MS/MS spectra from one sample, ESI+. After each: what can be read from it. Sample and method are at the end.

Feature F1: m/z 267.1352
strong (>30%): 267.136 [precursor]
medium (5-30%): 136.076 [C8H10NO+] 204.103 [C12H14NO2+ loss of CH5NO2] 221.130 [C12H17N2O2+ loss of CH2O2] 222.112 231.114 [C13H15N2O2+ loss of 2 H2O] 249.089 249.125 [C13H17N2O3+ loss of H2O] 250.107
weak (<5%): 70.066 [C4H8N+] 120.082 [C8H10N+] 136.062 176.108 [C11H14NO+ loss of C2H5NO3] 179.082 [C9H11N2O2+ loss of C4H8O2] 188.057 194.119 [C11H16NO2+ loss of C2H3NO2] 203.120 [C12H15N2O+ loss of CH2O2 + H2O] 205.135 [C12H17N2O+ loss of CH2O3] 206.118 [C12H16NO2+ loss of CH3NO2] 207.116 208.134 [C12H18NO2+ loss of CHNO2] 222.149 222.185 232.098 [C13H14NO3+ loss of H2O + NH3] 248.093 248.132 248.166 250.146
Assignment: The ion is C13H19N2O4+. RT 2.9 min.

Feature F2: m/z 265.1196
strong (>30%): 265.121 [precursor]
medium (5-30%): 136.062 162.078 188.057 202.087 [C12H12NO2+ loss of CH5NO2] 203.119 [C12H15N2O+ loss of CH2O3] 206.067 218.118 219.115 [C12H15N2O2+ loss of CH2O2] 220.134 221.128 [C12H17N2O2+ loss of CO2] 246.113 247.110 [C13H15N2O3+ loss of H2O] 247.145 248.094 [C13H14NO4+ loss of NH3] 248.129
weak (<5%): 70.066 [C4H8N+] 86.097 [C5H12N+] 101.061 [C5H9O2+] 136.077 [C8H10NO+] 162.092 [C10H12NO+] 176.107 [C11H14NO+ loss of C2H3NO3] 204.103 [C12H14NO2+ loss of CH3NO2] 220.084 220.099 [C12H14NO3+ loss of CH3NO] 229.099 [C13H13N2O2+ loss of 2 H2O] 230.082 [C13H12NO3+ loss of H2O + NH3] 248.166
Assignment: The ion is C13H17N2O4+. RT 2.9 min.

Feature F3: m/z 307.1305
strong (>30%): 307.132 [precursor]
medium (5-30%): 84.082 [C5H10N+] 215.141 243.172 245.130 [C14H17N2O2+ loss of CH2O3] 261.124 [C14H17N2O3+ loss of CH2O2] 263.141 [C14H19N2O3+ loss of CO2] 289.120 [C15H17N2O4+ loss of H2O] 289.156
weak (<5%): 84.045 [C4H6NO+] 96.082 [C6H10N+] 98.061 [C5H8NO+] 120.082 [C8H10N+] 124.077 [C7H10NO+] 138.056 [C7H8NO2+] 152.072 [C8H10NO2+] 216.103 [C13H14NO2+ loss of C2H5NO3] 219.115 [C12H15N2O2+ loss of C3H4O3] 243.113 [C11H17NO5+•] 244.099 [C14H14NO3+ loss of CH5NO2] 262.110 [C14H16NO4+ loss of CH3NO] 262.146 271.109 [C15H15N2O3+ loss of 2 H2O] 274.146 275.104 [C14H15N2O4+ loss of CH4O] 289.084 290.106 [C15H16NO5+ loss of NH3] 290.143
Assignment: The ion is C15H19N2O5+. RT 2.9 min.

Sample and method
Listed for the study as a whole: Synechococcus, environmental samples
Mass spectrometer: Q Exactive
Method: Pos mode, MS2
Project: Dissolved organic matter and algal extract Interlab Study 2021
